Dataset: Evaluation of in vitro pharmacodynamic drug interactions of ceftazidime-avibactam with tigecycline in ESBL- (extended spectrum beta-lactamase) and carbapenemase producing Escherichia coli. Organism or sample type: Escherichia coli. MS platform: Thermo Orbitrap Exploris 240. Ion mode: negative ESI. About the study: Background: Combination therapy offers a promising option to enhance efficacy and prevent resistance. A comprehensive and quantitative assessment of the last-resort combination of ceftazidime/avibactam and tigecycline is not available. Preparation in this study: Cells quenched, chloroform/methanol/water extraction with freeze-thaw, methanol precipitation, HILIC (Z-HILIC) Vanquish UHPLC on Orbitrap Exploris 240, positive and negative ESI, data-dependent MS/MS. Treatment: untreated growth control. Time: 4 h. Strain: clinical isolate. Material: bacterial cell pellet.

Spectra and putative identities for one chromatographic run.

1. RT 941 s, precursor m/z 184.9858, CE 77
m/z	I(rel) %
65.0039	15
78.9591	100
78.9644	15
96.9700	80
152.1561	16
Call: Ion C3H6O7P-, likely [M-H]- of C3H7O7P; structure open. Confidence 0.96.
Candidates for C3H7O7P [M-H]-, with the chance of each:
3-phosphoglyceric acid, O=C(O)C(O)COP(=O)(O)O: 0.22
2-phosphoglyceric acid, O=C(O)C(CO)OP(=O)(O)O: 0.14
something else: 0.64
Peaks:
m/z 78.9591 O3P-
m/z 96.9700 H2O4P- loss of C3H4O3

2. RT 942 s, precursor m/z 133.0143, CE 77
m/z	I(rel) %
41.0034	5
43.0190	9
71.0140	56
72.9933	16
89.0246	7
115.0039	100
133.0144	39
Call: Level 2: Malic acid | C4H6O5 | [M-H]- | C(C(=O)O)C(O)C(=O)O. Class: Organic acids and derivatives > Hydroxy acids and derivatives.
Peaks:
m/z 41.0034 C2HO- loss of C2H4O4
m/z 43.0190 C2H3O- loss of C2H2O4
m/z 71.0140 C3H3O2- loss of CH2O3
m/z 72.9933 C2HO3- loss of C2H4O2
m/z 89.0246 C3H5O3- loss of CO2
m/z 115.0039 C4H3O4- loss of H2O
m/z 133.0144 C4H5O5- precursor

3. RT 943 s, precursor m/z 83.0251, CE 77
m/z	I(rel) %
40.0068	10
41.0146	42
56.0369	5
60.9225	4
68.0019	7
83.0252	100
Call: Ion C3H3N2O-, likely [M-H]- of C3H4N2O; structure open. Confidence 0.98.
Candidates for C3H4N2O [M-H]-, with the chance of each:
N-cyanoacetamide, CC(=O)NC#N: 0.43
something else: 0.57
Peaks:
m/z 68.0019 C2N2O-•
m/z 83.0252 C3H3N2O- precursor

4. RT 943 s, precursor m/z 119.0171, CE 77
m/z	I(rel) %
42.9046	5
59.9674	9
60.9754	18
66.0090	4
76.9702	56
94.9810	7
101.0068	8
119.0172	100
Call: Best ion formula, uncertain: C4H7O2S-. Likely class: Sulfonyls. Confidence 0.51.
Peaks:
m/z 60.9754 CHOS- loss of C3H6O
m/z 76.9702 CHO2S- loss of C3H6
m/z 101.0068 C4H5OS- loss of H2O
m/z 119.0172 C4H7O2S- precursor

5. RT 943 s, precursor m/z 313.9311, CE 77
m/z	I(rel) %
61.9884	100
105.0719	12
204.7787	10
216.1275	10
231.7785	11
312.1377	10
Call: No annotation.

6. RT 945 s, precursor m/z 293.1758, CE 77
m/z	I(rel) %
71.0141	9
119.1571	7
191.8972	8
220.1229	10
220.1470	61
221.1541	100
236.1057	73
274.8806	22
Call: Level 4: C17H25O4-.
Peaks:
m/z 71.0141 C3H3O2-
m/z 220.1470 C14H20O2-•
m/z 221.1541 C14H21O2- loss of C3H4O2
m/z 236.1057 C13H16O4-•

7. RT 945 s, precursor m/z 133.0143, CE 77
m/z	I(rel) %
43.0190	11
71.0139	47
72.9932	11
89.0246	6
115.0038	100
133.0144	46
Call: Level 2: Malic acid | C4H6O5 | [M-H]- | O=C(O)CC(O)C(=O)O. Class: Organic acids and derivatives > Hydroxy acids and derivatives.
Peaks:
m/z 43.0190 C2H3O- loss of C2H2O4
m/z 71.0139 C3H3O2- loss of CH2O3
m/z 72.9932 C2HO3- loss of C2H4O2
m/z 89.0246 C3H5O3- loss of CO2
m/z 115.0038 C4H3O4- loss of H2O
m/z 133.0144 C4H5O5- precursor

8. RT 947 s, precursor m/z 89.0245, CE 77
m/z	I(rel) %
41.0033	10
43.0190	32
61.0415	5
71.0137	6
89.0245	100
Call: The ion is C3H5O3-. Confidence 1.00.
Peaks:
m/z 41.0033 C2HO- loss of CH4O2
m/z 43.0190 C2H3O- loss of CH2O2
m/z 71.0137 C3H3O2- loss of H2O
m/z 89.0245 C3H5O3- precursor
